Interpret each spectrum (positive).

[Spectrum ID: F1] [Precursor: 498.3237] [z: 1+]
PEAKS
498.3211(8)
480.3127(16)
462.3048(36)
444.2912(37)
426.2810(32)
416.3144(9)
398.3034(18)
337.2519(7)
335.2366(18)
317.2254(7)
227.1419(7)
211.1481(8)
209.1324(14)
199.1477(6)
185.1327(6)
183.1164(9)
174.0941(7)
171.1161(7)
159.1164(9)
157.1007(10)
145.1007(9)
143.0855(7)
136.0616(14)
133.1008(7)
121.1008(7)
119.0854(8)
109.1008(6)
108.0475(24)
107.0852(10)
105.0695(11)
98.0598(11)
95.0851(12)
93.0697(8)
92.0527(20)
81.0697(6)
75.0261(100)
C27H48NO5S+; most likely C27H47NO5S as [M+H]+. No structure assigned. Class: Steroids and steroid derivatives. Elutes at 5.3 min.
Possible structures for C27H47NO5S [M+H]+ (probability): CSCCNC(=O)CCC(C)C1CCC2C3C(O)C(O)C4CC(O)CCC4(C)C3CC(O)C12C (in silico) (0.12); CSCCNC(=O)CCC(C)C1CCC2C3C(O)CC4(O)CC(O)CCC4(C)C3CC(O)C12C (in silico) (0.04); none of these (0.84)
Peak assignments: m/z 75.0261 C3H7S+; m/z 81.0697 C6H9+; m/z 92.0527 C3H10NS+; m/z 93.0697 C7H9+; m/z 95.0851 C7H11+; m/z 98.0598 C5H8NO+; m/z 105.0695 C8H9+; m/z 107.0852 C8H11+; m/z 108.0475 C3H10NOS+; m/z 109.1008 C8H13+; m/z 119.0854 C9H11+; m/z 121.1008 C9H13+; m/z 133.1008 C10H13+; m/z 143.0855 C11H11+; m/z 145.1007 C11H13+; m/z 157.1007 C12H13+; m/z 159.1164 C12H15+; m/z 171.1161 C13H15+; m/z 174.0941 C8H16NOS+; m/z 183.1164 C14H15+; m/z 185.1327 C14H17+; m/z 199.1477 C15H19+; m/z 209.1324 C16H17+; m/z 211.1481 C16H19+; m/z 227.1419 C16H19O+; m/z 317.2254 C24H29+ (C3H19NO5S lost); m/z 335.2366 C24H31O+ (C3H17NO4S lost); m/z 337.2519 C24H33O+ (C3H15NO4S lost); m/z 398.3034 C26H40NO2+ (CH8O3S lost); m/z 416.3144 C26H42NO3+ (CH6O2S lost); m/z 426.2810 C27H40NOS+ (H8O4 lost); m/z 444.2912 C27H42NO2S+ (3 H2O lost); m/z 462.3048 C27H44NO3S+ (2 H2O lost); m/z 480.3127 C27H46NO4S+ (H2O lost); m/z 498.3211 C27H48NO5S+ precursor

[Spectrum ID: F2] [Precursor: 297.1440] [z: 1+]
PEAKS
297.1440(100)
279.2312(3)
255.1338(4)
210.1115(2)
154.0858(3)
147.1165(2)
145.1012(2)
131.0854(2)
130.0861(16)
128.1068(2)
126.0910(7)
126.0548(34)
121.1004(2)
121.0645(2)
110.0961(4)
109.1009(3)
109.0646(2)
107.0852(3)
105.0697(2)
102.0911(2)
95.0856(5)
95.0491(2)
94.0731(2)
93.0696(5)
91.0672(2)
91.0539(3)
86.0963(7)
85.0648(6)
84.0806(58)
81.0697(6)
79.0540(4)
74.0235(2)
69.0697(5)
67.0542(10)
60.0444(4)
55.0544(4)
C14H21N2O5+; most likely C14H20N2O5 as [M+H]+. No structure assigned. Class: Carboxylic acids and derivatives. Elutes at 5.3 min.
Possible structures for C14H20N2O5 [M+H]+ (probability): CC(=O)NC(CCCCn1cc(O)c(=O)cc1C)C(=O)O (in silico) (0.10); CC(=O)NC(CCCCn1ccc(=O)c(O)c1C)C(=O)O (in silico) (0.07); none of these (0.83)
Peak assignments: m/z 55.0544 C4H7+; m/z 60.0444 C2H6NO+; m/z 67.0542 C5H7+; m/z 69.0697 C5H9+; m/z 79.0540 C6H7+; m/z 81.0697 C6H9+; m/z 84.0806 C5H10N+; m/z 85.0648 C5H9O+; m/z 86.0963 C5H12N+; m/z 91.0539 C7H7+; m/z 93.0696 C7H9+; m/z 95.0856 C7H11+; m/z 107.0852 C8H11+ (C6H10N2O5 lost); m/z 109.0646 C7H9O+ (C7H12N2O4 lost); m/z 109.1009 C8H13+ (C6H8N2O5 lost); m/z 110.0961 C7H12N+ (C7H9NO5 lost); m/z 121.0645 C8H9O+ (C6H12N2O4 lost); m/z 126.0548 C6H8NO2+ (C8H13NO3 lost); m/z 126.0910 C7H12NO+ (C7H9NO4 lost); m/z 130.0861 C6H12NO2+ (C8H9NO3 lost); m/z 154.0858 C8H12NO2+ (C6H9NO3 lost); m/z 210.1115 C11H16NO3+ (C3H5NO2 lost); m/z 255.1338 C12H19N2O4+ (C2H2O lost); m/z 297.1440 C14H21N2O5+ precursor

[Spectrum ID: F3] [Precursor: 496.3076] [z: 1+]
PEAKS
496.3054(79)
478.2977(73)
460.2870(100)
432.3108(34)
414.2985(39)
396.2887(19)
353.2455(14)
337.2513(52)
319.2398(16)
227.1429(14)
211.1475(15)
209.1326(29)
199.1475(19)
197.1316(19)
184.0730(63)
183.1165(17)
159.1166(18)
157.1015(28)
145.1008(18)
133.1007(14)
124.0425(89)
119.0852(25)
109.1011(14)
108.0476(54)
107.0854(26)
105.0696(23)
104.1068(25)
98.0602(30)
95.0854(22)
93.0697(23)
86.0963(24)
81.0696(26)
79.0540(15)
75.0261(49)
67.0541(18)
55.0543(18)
Precursor ion composition C27H46NO5S+; no structure assigned. Elutes at 5.3 min.
Peak assignments: m/z 55.0543 C4H7+; m/z 67.0541 C5H7+; m/z 75.0261 C3H7S+; m/z 79.0540 C6H7+; m/z 81.0696 C6H9+; m/z 86.0963 C5H12N+; m/z 93.0697 C7H9+; m/z 95.0854 C7H11+; m/z 98.0602 C5H8NO+; m/z 104.1068 C5H14NO+; m/z 105.0696 C8H9+; m/z 107.0854 C8H11+; m/z 108.0476 C3H10NOS+; m/z 109.1011 C8H13+; m/z 119.0852 C9H11+; m/z 124.0425 C3H10NO2S+; m/z 133.1007 C10H13+; m/z 145.1008 C11H13+; m/z 157.1015 C12H13+; m/z 159.1166 C12H15+; m/z 183.1165 C14H15+; m/z 184.0730 C9H12O4+•; m/z 197.1316 C15H17+; m/z 199.1475 C15H19+; m/z 209.1326 C16H17+; m/z 211.1475 C16H19+; m/z 227.1429 C16H19O+; m/z 337.2513 C24H33O+ (C3H13NO4S lost); m/z 353.2455 C24H33O2+ (C3H13NO3S lost); m/z 396.2887 C26H38NO2+ (CH8O3S lost); m/z 414.2985 C26H40NO3+ (CH6O2S lost); m/z 432.3108 C26H42NO4+ (CH4OS lost); m/z 460.2870 C27H42NO3S+ (2 H2O lost); m/z 478.2977 C27H44NO4S+ (H2O lost); m/z 496.3054 C27H46NO5S+ precursor

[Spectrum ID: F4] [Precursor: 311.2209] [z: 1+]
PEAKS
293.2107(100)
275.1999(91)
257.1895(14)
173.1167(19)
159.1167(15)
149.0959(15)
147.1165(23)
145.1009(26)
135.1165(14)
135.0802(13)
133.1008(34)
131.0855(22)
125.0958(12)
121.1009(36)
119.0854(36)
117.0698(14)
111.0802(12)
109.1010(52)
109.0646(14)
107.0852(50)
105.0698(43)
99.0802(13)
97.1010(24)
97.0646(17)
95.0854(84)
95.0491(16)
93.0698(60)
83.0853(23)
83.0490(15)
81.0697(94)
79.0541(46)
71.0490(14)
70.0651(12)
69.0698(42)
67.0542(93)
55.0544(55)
Formula only (level 4): ion C18H31O4+; adduct uncertain. Elutes at 5.4 min.
Peak assignments: m/z 55.0544 C4H7+; m/z 67.0542 C5H7+; m/z 69.0698 C5H9+; m/z 71.0490 C4H7O+; m/z 79.0541 C6H7+; m/z 81.0697 C6H9+; m/z 83.0490 C5H7O+; m/z 83.0853 C6H11+; m/z 93.0698 C7H9+; m/z 95.0491 C6H7O+; m/z 95.0854 C7H11+; m/z 97.0646 C6H9O+; m/z 97.1010 C7H13+; m/z 99.0802 C6H11O+; m/z 105.0698 C8H9+; m/z 107.0852 C8H11+; m/z 109.0646 C7H9O+; m/z 109.1010 C8H13+; m/z 111.0802 C7H11O+; m/z 117.0698 C9H9+ (C9H22O4 lost); m/z 119.0854 C9H11+ (C9H20O4 lost); m/z 121.1009 C9H13+ (C9H18O4 lost); m/z 125.0958 C8H13O+ (C10H18O3 lost); m/z 131.0855 C10H11+ (C8H20O4 lost); m/z 133.1008 C10H13+ (C8H18O4 lost); m/z 135.0802 C9H11O+ (C9H20O3 lost); m/z 135.1165 C10H15+ (C8H16O4 lost); m/z 145.1009 C11H13+ (C7H18O4 lost); m/z 147.1165 C11H15+ (C7H16O4 lost); m/z 149.0959 C10H13O+ (C8H18O3 lost); m/z 159.1167 C12H15+ (C6H16O4 lost); m/z 173.1167 C9H17O3+ (C9H14O lost); m/z 257.1895 C18H25O+ (3 H2O lost); m/z 275.1999 C18H27O2+ (2 H2O lost); m/z 293.2107 C18H29O3+ (H2O lost)

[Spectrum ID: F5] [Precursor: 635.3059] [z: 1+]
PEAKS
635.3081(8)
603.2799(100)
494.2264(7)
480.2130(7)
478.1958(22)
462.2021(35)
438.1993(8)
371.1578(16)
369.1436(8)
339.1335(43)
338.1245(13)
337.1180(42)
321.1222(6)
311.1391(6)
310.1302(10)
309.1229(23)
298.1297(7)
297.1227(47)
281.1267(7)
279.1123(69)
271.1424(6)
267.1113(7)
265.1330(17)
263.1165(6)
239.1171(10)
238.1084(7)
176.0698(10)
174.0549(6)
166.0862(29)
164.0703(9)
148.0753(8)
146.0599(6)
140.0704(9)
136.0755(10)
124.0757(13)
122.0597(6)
C34H43N4O8+; most likely C34H42N4O8 as [M+H]+. No structure assigned. Class: Tetrapyrroles and derivatives. Elutes at 5.3 min.
Possible structures for C34H42N4O8 [M+H]+ (probability): CCC1=C(C)C(=O)NC1Cc1[nH]c2c(c1C)C(=O)C(C(=O)OC)C2c1[nH]c(CC2NC(=O)C(CCO)=C2C)c(C)c1CCC(=O)O (in silico) (0.07); C=CC1=C(C)C(Cc2[nH]c(C3c4[nH]c(CC5NC(=O)C(C)C5CCO)c(C)c4C(=O)C3C(=O)OC)c(CCC(=O)O)c2C)NC1=O (in silico) (0.03); none of these (0.90)
Peak assignments: m/z 122.0597 C7H8NO+; m/z 124.0757 C7H10NO+; m/z 136.0755 C8H10NO+; m/z 140.0704 C7H10NO2+; m/z 146.0599 C9H8NO+; m/z 148.0753 C9H10NO+; m/z 164.0703 C9H10NO2+; m/z 166.0862 C9H12NO2+; m/z 174.0549 C10H8NO2+; m/z 176.0698 C10H10NO2+; m/z 239.1171 C15H15N2O+; m/z 263.1165 C17H15N2O+; m/z 265.1330 C17H17N2O+; m/z 267.1113 C16H15N2O2+; m/z 271.1424 C16H19N2O2+; m/z 279.1123 C17H15N2O2+; m/z 281.1267 C17H17N2O2+; m/z 297.1227 C17H17N2O3+; m/z 309.1229 C18H17N2O3+; m/z 310.1302 C18H18N2O3+•; m/z 311.1391 C18H19N2O3+; m/z 321.1222 C19H17N2O3+; m/z 337.1180 C19H17N2O4+; m/z 338.1245 C16H20NO7+; m/z 339.1335 C19H19N2O4+; m/z 369.1436 C20H21N2O5+; m/z 371.1578 C20H23N2O5+; m/z 462.2021 C26H28N3O5+ (C8H15NO3 lost); m/z 478.1958 C26H28N3O6+ (C8H15NO2 lost); m/z 480.2130 C26H30N3O6+ (C8H13NO2 lost); m/z 494.2264 C27H32N3O6+ (C7H11NO2 lost); m/z 603.2799 C33H39N4O7+ (CH4O lost); m/z 635.3081 C34H43N4O8+ precursor

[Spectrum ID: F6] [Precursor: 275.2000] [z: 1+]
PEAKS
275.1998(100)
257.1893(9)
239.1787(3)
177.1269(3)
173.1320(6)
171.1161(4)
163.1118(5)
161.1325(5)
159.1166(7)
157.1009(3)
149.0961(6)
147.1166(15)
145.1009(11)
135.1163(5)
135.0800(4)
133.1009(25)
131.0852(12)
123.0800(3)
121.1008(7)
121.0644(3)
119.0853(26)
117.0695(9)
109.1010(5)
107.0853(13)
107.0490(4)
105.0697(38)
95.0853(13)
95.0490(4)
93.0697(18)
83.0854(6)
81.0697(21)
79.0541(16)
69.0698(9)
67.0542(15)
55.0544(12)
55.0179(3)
Composition C18H27O2+; not identified further. Class: Fatty Acyls. May be an in-source fragment. Elutes at 5.3 min.
Peak assignments: m/z 55.0179 C3H3O+; m/z 55.0544 C4H7+; m/z 67.0542 C5H7+; m/z 69.0698 C5H9+; m/z 79.0541 C6H7+ (C12H20O2 lost); m/z 81.0697 C6H9+ (C12H18O2 lost); m/z 83.0854 C6H11+ (C12H16O2 lost); m/z 93.0697 C7H9+ (C11H18O2 lost); m/z 95.0490 C6H7O+ (C12H20O lost); m/z 95.0853 C7H11+ (C11H16O2 lost); m/z 105.0697 C8H9+ (C10H18O2 lost); m/z 107.0490 C7H7O+ (C11H20O lost); m/z 107.0853 C8H11+ (C10H16O2 lost); m/z 109.1010 C8H13+ (C10H14O2 lost); m/z 117.0695 C9H9+ (C9H18O2 lost); m/z 119.0853 C9H11+ (C9H16O2 lost); m/z 121.0644 C8H9O+ (C10H18O lost); m/z 121.1008 C9H13+ (C9H14O2 lost); m/z 123.0800 C8H11O+ (C10H16O lost); m/z 131.0852 C10H11+ (C8H16O2 lost); m/z 133.1009 C10H13+ (C8H14O2 lost); m/z 135.0800 C9H11O+ (C9H16O lost); m/z 135.1163 C10H15+ (C8H12O2 lost); m/z 145.1009 C11H13+ (C7H14O2 lost); m/z 147.1166 C11H15+ (C7H12O2 lost); m/z 149.0961 C10H13O+ (C8H14O lost); m/z 157.1009 C12H13+ (C6H14O2 lost); m/z 159.1166 C12H15+ (C6H12O2 lost); m/z 161.1325 C12H17+ (C6H10O2 lost); m/z 163.1118 C11H15O+ (C7H12O lost); m/z 171.1161 C13H15+ (C5H12O2 lost); m/z 173.1320 C13H17+ (C5H10O2 lost); m/z 177.1269 C12H17O+ (C6H10O lost); m/z 239.1787 C18H23+ (2 H2O lost); m/z 257.1893 C18H25O+ (H2O lost); m/z 275.1998 C18H27O2+ precursor

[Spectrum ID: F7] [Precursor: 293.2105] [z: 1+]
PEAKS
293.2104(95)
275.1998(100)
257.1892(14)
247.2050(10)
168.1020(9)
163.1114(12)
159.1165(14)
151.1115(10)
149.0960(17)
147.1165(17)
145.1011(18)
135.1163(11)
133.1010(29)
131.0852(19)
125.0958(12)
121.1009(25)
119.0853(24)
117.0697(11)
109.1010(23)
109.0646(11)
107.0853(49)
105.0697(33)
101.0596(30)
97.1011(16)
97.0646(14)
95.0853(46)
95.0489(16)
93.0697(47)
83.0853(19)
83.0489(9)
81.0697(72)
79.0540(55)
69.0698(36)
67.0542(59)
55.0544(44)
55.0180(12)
Composition C18H29O3+; not identified further. Class: Fatty Acyls. Elutes at 5.3 min.
Peak assignments: m/z 55.0180 C3H3O+; m/z 55.0544 C4H7+; m/z 67.0542 C5H7+; m/z 69.0698 C5H9+; m/z 79.0540 C6H7+; m/z 81.0697 C6H9+; m/z 83.0489 C5H7O+; m/z 83.0853 C6H11+; m/z 93.0697 C7H9+; m/z 95.0489 C6H7O+ (C12H22O2 lost); m/z 95.0853 C7H11+ (C11H18O3 lost); m/z 97.0646 C6H9O+ (C12H20O2 lost); m/z 97.1011 C7H13+ (C11H16O3 lost); m/z 101.0596 C5H9O2+ (C13H20O lost); m/z 105.0697 C8H9+ (C10H20O3 lost); m/z 107.0853 C8H11+ (C10H18O3 lost); m/z 109.0646 C7H9O+ (C11H20O2 lost); m/z 109.1010 C8H13+ (C10H16O3 lost); m/z 117.0697 C9H9+ (C9H20O3 lost); m/z 119.0853 C9H11+ (C9H18O3 lost); m/z 121.1009 C9H13+ (C9H16O3 lost); m/z 125.0958 C8H13O+ (C10H16O2 lost); m/z 131.0852 C10H11+ (C8H18O3 lost); m/z 133.1010 C10H13+ (C8H16O3 lost); m/z 135.1163 C10H15+ (C8H14O3 lost); m/z 145.1011 C11H13+ (C7H16O3 lost); m/z 147.1165 C11H15+ (C7H14O3 lost); m/z 149.0960 C10H13O+ (C8H16O2 lost); m/z 151.1115 C10H15O+ (C8H14O2 lost); m/z 159.1165 C12H15+ (C6H14O3 lost); m/z 163.1114 C11H15O+ (C7H14O2 lost); m/z 247.2050 C17H27O+ (CH2O2 lost); m/z 257.1892 C18H25O+ (2 H2O lost); m/z 275.1998 C18H27O2+ (H2O lost); m/z 293.2104 C18H29O3+ precursor

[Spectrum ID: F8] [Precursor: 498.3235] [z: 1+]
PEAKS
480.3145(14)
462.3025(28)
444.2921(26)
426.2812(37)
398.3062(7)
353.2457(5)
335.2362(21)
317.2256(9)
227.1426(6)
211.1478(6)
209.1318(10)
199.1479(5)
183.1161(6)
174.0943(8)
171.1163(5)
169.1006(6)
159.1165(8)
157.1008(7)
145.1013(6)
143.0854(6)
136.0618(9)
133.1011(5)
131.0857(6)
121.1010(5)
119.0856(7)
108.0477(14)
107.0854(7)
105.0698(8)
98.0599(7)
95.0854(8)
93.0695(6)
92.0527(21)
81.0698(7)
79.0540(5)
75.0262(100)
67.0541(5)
C27H48NO5S+; most likely C27H47NO5S as [M+H]+. No structure assigned. Class: Steroids and steroid derivatives. Elutes at 5.3 min.
Possible structures for C27H47NO5S [M+H]+ (probability): CSCCNC(=O)CCC(C)C1CCC2C3C(O)C(O)C4CC(O)CCC4(C)C3CC(O)C12C (in silico) (0.12); CSCCNC(=O)CCC(C)C1CCC2C3C(O)CC4(O)CC(O)CCC4(C)C3CC(O)C12C (in silico) (0.04); none of these (0.84)
Peak assignments: m/z 67.0541 C5H7+; m/z 75.0262 C3H7S+; m/z 79.0540 C6H7+; m/z 81.0698 C6H9+; m/z 92.0527 C3H10NS+; m/z 93.0695 C7H9+; m/z 95.0854 C7H11+; m/z 98.0599 C5H8NO+; m/z 105.0698 C8H9+; m/z 107.0854 C8H11+; m/z 108.0477 C3H10NOS+; m/z 119.0856 C9H11+; m/z 121.1010 C9H13+; m/z 131.0857 C10H11+; m/z 133.1011 C10H13+; m/z 143.0854 C11H11+; m/z 145.1013 C11H13+; m/z 157.1008 C12H13+; m/z 159.1165 C12H15+; m/z 169.1006 C13H13+; m/z 171.1163 C13H15+; m/z 174.0943 C8H16NOS+; m/z 183.1161 C14H15+; m/z 199.1479 C15H19+; m/z 209.1318 C16H17+; m/z 211.1478 C16H19+; m/z 227.1426 C16H19O+; m/z 317.2256 C24H29+ (C3H19NO5S lost); m/z 335.2362 C24H31O+ (C3H17NO4S lost); m/z 353.2457 C24H33O2+ (C3H15NO3S lost); m/z 426.2812 C27H40NOS+ (H8O4 lost); m/z 444.2921 C27H42NO2S+ (3 H2O lost); m/z 462.3025 C27H44NO3S+ (2 H2O lost); m/z 480.3145 C27H46NO4S+ (H2O lost)

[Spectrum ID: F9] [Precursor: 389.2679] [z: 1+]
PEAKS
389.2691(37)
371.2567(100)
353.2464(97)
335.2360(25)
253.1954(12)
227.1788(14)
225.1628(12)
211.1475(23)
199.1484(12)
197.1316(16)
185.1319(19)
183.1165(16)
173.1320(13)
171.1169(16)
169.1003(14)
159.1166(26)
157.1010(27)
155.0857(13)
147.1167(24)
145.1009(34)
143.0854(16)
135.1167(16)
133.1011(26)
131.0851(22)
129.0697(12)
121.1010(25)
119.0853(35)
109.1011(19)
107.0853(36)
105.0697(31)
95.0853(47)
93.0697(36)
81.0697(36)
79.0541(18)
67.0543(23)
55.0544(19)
Composition C24H37O4+; not identified further. Class: Steroids and steroid derivatives. May be an in-source fragment. Elutes at 5.3 min.
Peak assignments: m/z 55.0544 C4H7+; m/z 67.0543 C5H7+; m/z 79.0541 C6H7+; m/z 81.0697 C6H9+; m/z 93.0697 C7H9+; m/z 95.0853 C7H11+; m/z 105.0697 C8H9+; m/z 107.0853 C8H11+; m/z 109.1011 C8H13+; m/z 119.0853 C9H11+; m/z 121.1010 C9H13+; m/z 129.0697 C10H9+; m/z 131.0851 C10H11+; m/z 133.1011 C10H13+; m/z 135.1167 C10H15+; m/z 143.0854 C11H11+; m/z 145.1009 C11H13+; m/z 147.1167 C11H15+; m/z 155.0857 C12H11+; m/z 157.1010 C12H13+; m/z 159.1166 C12H15+; m/z 169.1003 C13H13+; m/z 171.1169 C13H15+; m/z 173.1320 C13H17+; m/z 183.1165 C14H15+; m/z 185.1319 C14H17+; m/z 197.1316 C15H17+ (C9H20O4 lost); m/z 199.1484 C15H19+ (C9H18O4 lost); m/z 211.1475 C16H19+ (C8H18O4 lost); m/z 225.1628 C17H21+ (C7H16O4 lost); m/z 227.1788 C17H23+ (C7H14O4 lost); m/z 253.1954 C19H25+ (C5H12O4 lost); m/z 335.2360 C24H31O+ (3 H2O lost); m/z 353.2464 C24H33O2+ (2 H2O lost); m/z 371.2567 C24H35O3+ (H2O lost); m/z 389.2691 C24H37O4+ precursor

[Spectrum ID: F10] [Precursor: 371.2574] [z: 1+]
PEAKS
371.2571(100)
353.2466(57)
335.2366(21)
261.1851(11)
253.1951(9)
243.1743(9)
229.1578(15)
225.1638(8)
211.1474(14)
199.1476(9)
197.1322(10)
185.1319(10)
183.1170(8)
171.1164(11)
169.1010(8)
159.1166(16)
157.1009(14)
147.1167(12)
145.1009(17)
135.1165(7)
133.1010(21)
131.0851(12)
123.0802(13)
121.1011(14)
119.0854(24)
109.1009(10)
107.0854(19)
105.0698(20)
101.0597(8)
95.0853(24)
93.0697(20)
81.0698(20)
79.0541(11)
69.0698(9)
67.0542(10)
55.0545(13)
Composition C24H35O3+; not identified further. Class: Steroids and steroid derivatives. May be an in-source fragment. Elutes at 5.3 min.
Peak assignments: m/z 55.0545 C4H7+; m/z 67.0542 C5H7+; m/z 69.0698 C5H9+; m/z 79.0541 C6H7+; m/z 81.0698 C6H9+; m/z 93.0697 C7H9+; m/z 95.0853 C7H11+; m/z 101.0597 C5H9O2+; m/z 105.0698 C8H9+; m/z 107.0854 C8H11+; m/z 109.1009 C8H13+; m/z 119.0854 C9H11+; m/z 121.1011 C9H13+; m/z 123.0802 C8H11O+; m/z 131.0851 C10H11+; m/z 133.1010 C10H13+; m/z 135.1165 C10H15+; m/z 145.1009 C11H13+; m/z 147.1167 C11H15+; m/z 157.1009 C12H13+; m/z 159.1166 C12H15+; m/z 169.1010 C13H13+; m/z 171.1164 C13H15+; m/z 183.1170 C14H15+ (C10H20O3 lost); m/z 185.1319 C14H17+ (C10H18O3 lost); m/z 197.1322 C15H17+ (C9H18O3 lost); m/z 199.1476 C15H19+ (C9H16O3 lost); m/z 211.1474 C16H19+ (C8H16O3 lost); m/z 225.1638 C17H21+ (C7H14O3 lost); m/z 229.1578 C16H21O+ (C8H14O2 lost); m/z 243.1743 C17H23O+ (C7H12O2 lost); m/z 253.1951 C19H25+ (C5H10O3 lost); m/z 261.1851 C17H25O2+ (C7H10O lost); m/z 335.2366 C24H31O+ (2 H2O lost); m/z 353.2466 C24H33O2+ (H2O lost); m/z 371.2571 C24H35O3+ precursor

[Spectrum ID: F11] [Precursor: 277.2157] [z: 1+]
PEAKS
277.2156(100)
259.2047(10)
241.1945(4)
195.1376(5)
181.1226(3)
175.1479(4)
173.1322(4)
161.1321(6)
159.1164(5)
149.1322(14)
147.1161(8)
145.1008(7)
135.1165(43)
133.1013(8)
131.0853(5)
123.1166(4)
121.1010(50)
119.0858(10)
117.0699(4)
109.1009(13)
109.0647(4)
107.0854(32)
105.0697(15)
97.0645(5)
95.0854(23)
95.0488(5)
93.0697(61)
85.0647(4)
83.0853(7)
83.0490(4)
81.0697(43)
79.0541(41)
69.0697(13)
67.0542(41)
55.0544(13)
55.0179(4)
Composition C18H29O2+; not identified further. Elutes at 5.3 min.
Peak assignments: m/z 55.0179 C3H3O+; m/z 55.0544 C4H7+; m/z 67.0542 C5H7+; m/z 69.0697 C5H9+; m/z 79.0541 C6H7+ (C12H22O2 lost); m/z 81.0697 C6H9+ (C12H20O2 lost); m/z 83.0490 C5H7O+ (C13H22O lost); m/z 83.0853 C6H11+ (C12H18O2 lost); m/z 85.0647 C5H9O+ (C13H20O lost); m/z 93.0697 C7H9+ (C11H20O2 lost); m/z 95.0488 C6H7O+ (C12H22O lost); m/z 95.0854 C7H11+ (C11H18O2 lost); m/z 97.0645 C6H9O+ (C12H20O lost); m/z 105.0697 C8H9+ (C10H20O2 lost); m/z 107.0854 C8H11+ (C10H18O2 lost); m/z 109.0647 C7H9O+ (C11H20O lost); m/z 109.1009 C8H13+ (C10H16O2 lost); m/z 117.0699 C9H9+ (C9H20O2 lost); m/z 119.0858 C9H11+ (C9H18O2 lost); m/z 121.1010 C9H13+ (C9H16O2 lost); m/z 123.1166 C9H15+ (C9H14O2 lost); m/z 131.0853 C10H11+ (C8H18O2 lost); m/z 133.1013 C10H13+ (C8H16O2 lost); m/z 135.1165 C10H15+ (C8H14O2 lost); m/z 145.1008 C11H13+ (C7H16O2 lost); m/z 147.1161 C11H15+ (C7H14O2 lost); m/z 149.1322 C11H17+ (C7H12O2 lost); m/z 159.1164 C12H15+ (C6H14O2 lost); m/z 161.1321 C12H17+ (C6H12O2 lost); m/z 173.1322 C13H17+ (C5H12O2 lost); m/z 175.1479 C13H19+ (C5H10O2 lost); m/z 181.1226 C11H17O2+ (C7H12 lost); m/z 195.1376 C12H19O2+ (C6H10 lost); m/z 241.1945 C18H25+ (2 H2O lost); m/z 259.2047 C18H27O+ (H2O lost); m/z 277.2156 C18H29O2+ precursor

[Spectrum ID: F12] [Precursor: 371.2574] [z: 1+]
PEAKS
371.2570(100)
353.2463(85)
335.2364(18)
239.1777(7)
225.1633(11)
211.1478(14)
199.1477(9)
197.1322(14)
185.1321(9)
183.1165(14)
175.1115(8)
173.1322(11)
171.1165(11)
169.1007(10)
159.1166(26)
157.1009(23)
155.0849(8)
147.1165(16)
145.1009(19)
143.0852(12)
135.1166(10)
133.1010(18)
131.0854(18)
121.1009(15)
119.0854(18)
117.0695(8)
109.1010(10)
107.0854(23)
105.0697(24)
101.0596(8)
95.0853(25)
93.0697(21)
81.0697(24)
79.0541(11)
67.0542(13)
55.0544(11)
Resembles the [M+H-2H2O]+ spectrum of Muricholic acid (CC(CCC(=O)O)C1CCC2C3C(O)C(O)C4CC(O)CCC4(C)C3CCC12C, m/z 373.2737); the precursor differs by -H2. Ion formula C24H35O3+. Treat the relationship as a lead only. May be an in-source fragment of F9. Elutes at 5.4 min.
Peak assignments: m/z 55.0544 C4H7+; m/z 67.0542 C5H7+; m/z 79.0541 C6H7+; m/z 81.0697 C6H9+; m/z 93.0697 C7H9+; m/z 95.0853 C7H11+; m/z 101.0596 C5H9O2+; m/z 105.0697 C8H9+; m/z 107.0854 C8H11+; m/z 109.1010 C8H13+; m/z 117.0695 C9H9+; m/z 119.0854 C9H11+; m/z 121.1009 C9H13+; m/z 131.0854 C10H11+; m/z 133.1010 C10H13+; m/z 135.1166 C10H15+; m/z 143.0852 C11H11+; m/z 145.1009 C11H13+; m/z 147.1165 C11H15+; m/z 155.0849 C12H11+; m/z 157.1009 C12H13+; m/z 159.1166 C12H15+; m/z 171.1165 C13H15+; m/z 173.1322 C13H17+ (C11H18O3 lost); m/z 175.1115 C12H15O+ (C12H20O2 lost); m/z 183.1165 C14H15+ (C10H20O3 lost); m/z 185.1321 C14H17+ (C10H18O3 lost); m/z 197.1322 C15H17+ (C9H18O3 lost); m/z 199.1477 C15H19+ (C9H16O3 lost); m/z 211.1478 C16H19+ (C8H16O3 lost); m/z 225.1633 C17H21+ (C7H14O3 lost); m/z 335.2364 C24H31O+ (2 H2O lost); m/z 353.2463 C24H33O2+ (H2O lost); m/z 371.2570 C24H35O3+ precursor

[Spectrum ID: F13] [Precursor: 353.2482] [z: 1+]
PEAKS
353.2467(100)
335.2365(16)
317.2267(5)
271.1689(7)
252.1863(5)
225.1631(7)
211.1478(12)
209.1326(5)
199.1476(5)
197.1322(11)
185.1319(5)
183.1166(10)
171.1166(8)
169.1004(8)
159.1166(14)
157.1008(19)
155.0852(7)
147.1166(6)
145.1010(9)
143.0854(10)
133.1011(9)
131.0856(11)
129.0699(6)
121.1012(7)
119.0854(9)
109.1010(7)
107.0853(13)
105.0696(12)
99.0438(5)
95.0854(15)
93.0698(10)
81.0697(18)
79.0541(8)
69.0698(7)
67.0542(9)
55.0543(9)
Tentative composition C24H33O2+. Class: Steroids and steroid derivatives. May be an in-source fragment. Elutes at 5.4 min.
Peak assignments: m/z 55.0543 C4H7+; m/z 67.0542 C5H7+; m/z 69.0698 C5H9+; m/z 79.0541 C6H7+; m/z 81.0697 C6H9+; m/z 93.0698 C7H9+; m/z 95.0854 C7H11+; m/z 99.0438 C5H7O2+; m/z 105.0696 C8H9+; m/z 107.0853 C8H11+; m/z 109.1010 C8H13+; m/z 119.0854 C9H11+; m/z 121.1012 C9H13+; m/z 129.0699 C10H9+; m/z 131.0856 C10H11+; m/z 133.1011 C10H13+; m/z 143.0854 C11H11+; m/z 145.1010 C11H13+; m/z 147.1166 C11H15+; m/z 155.0852 C12H11+ (C12H22O2 lost); m/z 157.1008 C12H13+ (C12H20O2 lost); m/z 159.1166 C12H15+ (C12H18O2 lost); m/z 169.1004 C13H13+ (C11H20O2 lost); m/z 171.1166 C13H15+ (C11H18O2 lost); m/z 183.1166 C14H15+ (C10H18O2 lost); m/z 185.1319 C14H17+ (C10H16O2 lost); m/z 197.1322 C15H17+ (C9H16O2 lost); m/z 199.1476 C15H19+ (C9H14O2 lost); m/z 209.1326 C16H17+ (C8H16O2 lost); m/z 211.1478 C16H19+ (C8H14O2 lost); m/z 225.1631 C17H21+ (C7H12O2 lost); m/z 252.1863 C19H24+•; m/z 271.1689 C18H23O2+ (C6H10 lost); m/z 317.2267 C24H29+ (2 H2O lost); m/z 335.2365 C24H31O+ (H2O lost); m/z 353.2467 C24H33O2+ precursor

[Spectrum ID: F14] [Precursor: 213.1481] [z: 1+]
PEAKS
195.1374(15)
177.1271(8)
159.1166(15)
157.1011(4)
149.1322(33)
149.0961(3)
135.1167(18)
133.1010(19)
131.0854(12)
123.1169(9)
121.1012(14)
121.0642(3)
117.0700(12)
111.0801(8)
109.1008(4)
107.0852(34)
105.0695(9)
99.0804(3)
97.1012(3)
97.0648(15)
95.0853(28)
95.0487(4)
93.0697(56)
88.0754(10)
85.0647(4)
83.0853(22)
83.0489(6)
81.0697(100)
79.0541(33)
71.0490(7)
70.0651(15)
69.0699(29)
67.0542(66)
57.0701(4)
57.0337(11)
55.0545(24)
Dodecanedioic acid, C12H22O4, [M+H-H2O]+, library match (level 2). SMILES O=C(O)CCCCCCCCCCC(=O)O Branching and double-bond position are not determined by this spectrum. Belongs to Fatty Acyls. Elutes at 5.3 min.
Peak assignments: m/z 55.0545 C4H7+ (C8H14O3 lost); m/z 57.0337 C3H5O+ (C9H16O2 lost); m/z 57.0701 C4H9+ (C8H12O3 lost); m/z 67.0542 C5H7+ (C7H14O3 lost); m/z 69.0699 C5H9+ (C7H12O3 lost); m/z 71.0490 C4H7O+ (C8H14O2 lost); m/z 79.0541 C6H7+ (C6H14O3 lost); m/z 81.0697 C6H9+ (C6H12O3 lost); m/z 83.0489 C5H7O+ (C7H14O2 lost); m/z 83.0853 C6H11+ (C6H10O3 lost); m/z 85.0647 C5H9O+ (C7H12O2 lost); m/z 93.0697 C7H9+ (C5H12O3 lost); m/z 95.0853 C7H11+ (C5H10O3 lost); m/z 97.0648 C6H9O+ (C6H12O2 lost); m/z 97.1012 C7H13+ (C5H8O3 lost); m/z 99.0804 C6H11O+ (C6H10O2 lost); m/z 105.0695 C8H9+ (C4H12O3 lost); m/z 107.0852 C8H11+ (C4H10O3 lost); m/z 109.1008 C8H13+ (C4H8O3 lost); m/z 111.0801 C7H11O+ (C5H10O2 lost); m/z 117.0700 C9H9+ (C3H12O3 lost); m/z 121.1012 C9H13+ (C3H8O3 lost); m/z 123.1169 C9H15+ (C3H6O3 lost); m/z 131.0854 C10H11+ (C2H10O3 lost); m/z 133.1010 C10H13+ (C2H8O3 lost); m/z 135.1167 C10H15+ (C2H6O3 lost); m/z 149.0961 C10H13O+ (C2H8O2 lost); m/z 149.1322 C11H17+ (CH2O2 + H2O lost); m/z 159.1166 C12H15+ (3 H2O lost)

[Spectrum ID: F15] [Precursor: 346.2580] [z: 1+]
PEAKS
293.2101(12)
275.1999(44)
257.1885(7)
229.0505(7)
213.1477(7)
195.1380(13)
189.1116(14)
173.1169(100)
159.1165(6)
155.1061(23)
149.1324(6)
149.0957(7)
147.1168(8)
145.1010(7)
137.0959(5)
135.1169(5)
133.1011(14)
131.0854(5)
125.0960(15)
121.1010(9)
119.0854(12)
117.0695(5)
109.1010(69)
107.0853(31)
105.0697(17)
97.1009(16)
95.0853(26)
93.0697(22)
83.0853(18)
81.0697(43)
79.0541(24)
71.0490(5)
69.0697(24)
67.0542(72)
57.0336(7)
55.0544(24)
C18H36NO5+; most likely C18H32O5 as [M+NH4]+. No structure assigned. Class: Fatty Acyls. Elutes at 5.3 min.
Peak assignments: m/z 55.0544 C4H7+; m/z 57.0336 C3H5O+; m/z 67.0542 C5H7+; m/z 69.0697 C5H9+; m/z 71.0490 C4H7O+; m/z 79.0541 C6H7+; m/z 81.0697 C6H9+; m/z 83.0853 C6H11+; m/z 93.0697 C7H9+; m/z 95.0853 C7H11+; m/z 97.1009 C7H13+; m/z 105.0697 C8H9+; m/z 107.0853 C8H11+; m/z 109.1010 C8H13+; m/z 117.0695 C9H9+; m/z 119.0854 C9H11+; m/z 121.1010 C9H13+; m/z 125.0960 C8H13O+; m/z 131.0854 C10H11+; m/z 133.1011 C10H13+; m/z 135.1169 C10H15+; m/z 137.0959 C9H13O+; m/z 145.1010 C11H13+; m/z 147.1168 C11H15+ (C7H21NO5 lost); m/z 149.0957 C10H13O+ (C8H23NO4 lost); m/z 149.1324 C11H17+ (C7H19NO5 lost); m/z 155.1061 C9H15O2+ (C9H21NO3 lost); m/z 159.1165 C12H15+ (C6H21NO5 lost); m/z 173.1169 C9H17O3+ (C9H19NO2 lost); m/z 189.1116 C9H17O4+ (C9H19NO lost); m/z 213.1477 C12H21O3+ (C6H15NO2 lost); m/z 257.1885 C18H25O+ (H11NO4 lost); m/z 275.1999 C18H27O2+ (H9NO3 lost); m/z 293.2101 C18H29O3+ (2 H2O + NH3 lost)

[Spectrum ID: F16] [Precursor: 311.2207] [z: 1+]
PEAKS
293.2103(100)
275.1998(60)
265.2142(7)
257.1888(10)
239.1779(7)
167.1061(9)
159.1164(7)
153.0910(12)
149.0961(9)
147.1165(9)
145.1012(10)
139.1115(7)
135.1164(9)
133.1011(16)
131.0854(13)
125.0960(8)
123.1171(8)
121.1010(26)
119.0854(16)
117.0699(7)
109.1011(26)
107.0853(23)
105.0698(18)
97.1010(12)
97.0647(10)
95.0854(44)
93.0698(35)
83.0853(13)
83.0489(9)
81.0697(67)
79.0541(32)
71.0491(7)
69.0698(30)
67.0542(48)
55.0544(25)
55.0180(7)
Composition C18H31O4+; not identified further. Class: Fatty Acyls. Elutes at 5.3 min.
Peak assignments: m/z 55.0180 C3H3O+; m/z 55.0544 C4H7+; m/z 67.0542 C5H7+; m/z 69.0698 C5H9+; m/z 71.0491 C4H7O+; m/z 79.0541 C6H7+; m/z 81.0697 C6H9+; m/z 83.0489 C5H7O+; m/z 83.0853 C6H11+; m/z 93.0698 C7H9+; m/z 95.0854 C7H11+; m/z 97.0647 C6H9O+; m/z 97.1010 C7H13+; m/z 105.0698 C8H9+; m/z 107.0853 C8H11+; m/z 109.1011 C8H13+; m/z 117.0699 C9H9+ (C9H22O4 lost); m/z 119.0854 C9H11+ (C9H20O4 lost); m/z 121.1010 C9H13+ (C9H18O4 lost); m/z 123.1171 C9H15+ (C9H16O4 lost); m/z 125.0960 C8H13O+ (C10H18O3 lost); m/z 131.0854 C10H11+ (C8H20O4 lost); m/z 133.1011 C10H13+ (C8H18O4 lost); m/z 135.1164 C10H15+ (C8H16O4 lost); m/z 139.1115 C9H15O+ (C9H16O3 lost); m/z 145.1012 C11H13+ (C7H18O4 lost); m/z 147.1165 C11H15+ (C7H16O4 lost); m/z 149.0961 C10H13O+ (C8H18O3 lost); m/z 153.0910 C9H13O2+ (C9H18O2 lost); m/z 159.1164 C12H15+ (C6H16O4 lost); m/z 167.1061 C10H15O2+ (C8H16O2 lost); m/z 239.1779 C18H23+ (H8O4 lost); m/z 257.1888 C18H25O+ (3 H2O lost); m/z 275.1998 C18H27O2+ (2 H2O lost); m/z 293.2103 C18H29O3+ (H2O lost)

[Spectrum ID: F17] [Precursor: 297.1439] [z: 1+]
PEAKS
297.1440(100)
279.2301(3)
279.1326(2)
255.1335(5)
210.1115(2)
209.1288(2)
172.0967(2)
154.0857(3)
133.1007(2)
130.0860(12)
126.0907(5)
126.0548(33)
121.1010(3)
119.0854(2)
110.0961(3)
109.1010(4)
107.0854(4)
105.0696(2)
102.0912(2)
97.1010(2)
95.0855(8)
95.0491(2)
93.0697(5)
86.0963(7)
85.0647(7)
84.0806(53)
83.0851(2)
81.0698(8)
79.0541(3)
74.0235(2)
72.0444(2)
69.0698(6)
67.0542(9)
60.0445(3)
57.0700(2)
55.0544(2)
C14H21N2O5+; most likely C14H20N2O5 as [M+H]+. No structure assigned. Class: Carboxylic acids and derivatives. Elutes at 5.4 min.
Possible structures for C14H20N2O5 [M+H]+ (probability): CC(=O)NC(CCCCn1cc(O)c(=O)cc1C)C(=O)O (in silico) (0.10); CC(=O)NC(CCCCn1ccc(=O)c(O)c1C)C(=O)O (in silico) (0.07); none of these (0.83)
Peak assignments: m/z 60.0445 C2H6NO+; m/z 67.0542 C5H7+; m/z 69.0698 C5H9+; m/z 79.0541 C6H7+; m/z 81.0698 C6H9+; m/z 84.0806 C5H10N+; m/z 85.0647 C5H9O+; m/z 86.0963 C5H12N+; m/z 93.0697 C7H9+; m/z 95.0855 C7H11+; m/z 107.0854 C8H11+ (C6H10N2O5 lost); m/z 109.1010 C8H13+ (C6H8N2O5 lost); m/z 110.0961 C7H12N+ (C7H9NO5 lost); m/z 121.1010 C9H13+ (C5H8N2O5 lost); m/z 126.0548 C6H8NO2+ (C8H13NO3 lost); m/z 126.0907 C7H12NO+ (C7H9NO4 lost); m/z 130.0860 C6H12NO2+ (C8H9NO3 lost); m/z 154.0857 C8H12NO2+ (C6H9NO3 lost); m/z 210.1115 C11H16NO3+ (C3H5NO2 lost); m/z 255.1335 C12H19N2O4+ (C2H2O lost); m/z 297.1440 C14H21N2O5+ precursor

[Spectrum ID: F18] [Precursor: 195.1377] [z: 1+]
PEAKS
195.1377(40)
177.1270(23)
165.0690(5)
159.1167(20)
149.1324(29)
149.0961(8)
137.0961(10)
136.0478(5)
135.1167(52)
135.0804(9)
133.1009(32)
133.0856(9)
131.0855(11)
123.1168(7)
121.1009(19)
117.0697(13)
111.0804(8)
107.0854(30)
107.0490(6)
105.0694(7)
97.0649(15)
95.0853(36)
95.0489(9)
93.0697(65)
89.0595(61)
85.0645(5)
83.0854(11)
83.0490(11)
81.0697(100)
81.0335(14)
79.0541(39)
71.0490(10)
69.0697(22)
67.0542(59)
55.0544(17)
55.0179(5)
Composition C12H19O2+; not identified further. Elutes at 5.4 min.
Peak assignments: m/z 55.0179 C3H3O+ (C9H16O lost); m/z 55.0544 C4H7+ (C8H12O2 lost); m/z 67.0542 C5H7+ (C7H12O2 lost); m/z 69.0697 C5H9+ (C7H10O2 lost); m/z 71.0490 C4H7O+ (C8H12O lost); m/z 79.0541 C6H7+ (C6H12O2 lost); m/z 81.0335 C5H5O+ (C7H14O lost); m/z 81.0697 C6H9+ (C6H10O2 lost); m/z 83.0490 C5H7O+ (C7H12O lost); m/z 83.0854 C6H11+ (C6H8O2 lost); m/z 85.0645 C5H9O+ (C7H10O lost); m/z 93.0697 C7H9+ (C5H10O2 lost); m/z 95.0489 C6H7O+ (C6H12O lost); m/z 95.0853 C7H11+ (C5H8O2 lost); m/z 97.0649 C6H9O+ (C6H10O lost); m/z 105.0694 C8H9+ (C4H10O2 lost); m/z 107.0490 C7H7O+ (C5H12O lost); m/z 107.0854 C8H11+ (C4H8O2 lost); m/z 111.0804 C7H11O+ (C5H8O lost); m/z 117.0697 C9H9+ (C3H10O2 lost); m/z 121.1009 C9H13+ (C3H6O2 lost); m/z 123.1168 C9H15+ (C3H4O2 lost); m/z 131.0855 C10H11+ (C2H8O2 lost); m/z 133.1009 C10H13+ (C2H6O2 lost); m/z 135.0804 C9H11O+ (C3H8O lost); m/z 135.1167 C10H15+ (C2H4O2 lost); m/z 137.0961 C9H13O+ (C3H6O lost); m/z 149.0961 C10H13O+ (C2H6O lost); m/z 149.1324 C11H17+ (CH2O2 lost); m/z 159.1167 C12H15+ (2 H2O lost); m/z 177.1270 C12H17O+ (H2O lost); m/z 195.1377 C12H19O2+ precursor

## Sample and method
Sample origin: Mus musculus
Mass spectrometer: Q Exactive
Preparation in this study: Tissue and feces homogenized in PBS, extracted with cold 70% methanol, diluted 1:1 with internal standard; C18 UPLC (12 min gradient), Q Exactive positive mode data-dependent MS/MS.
Extract: 70% methanol
Genotype: Baat knockout
Material: feces
Data set: BAAT knockout mouse metabolome
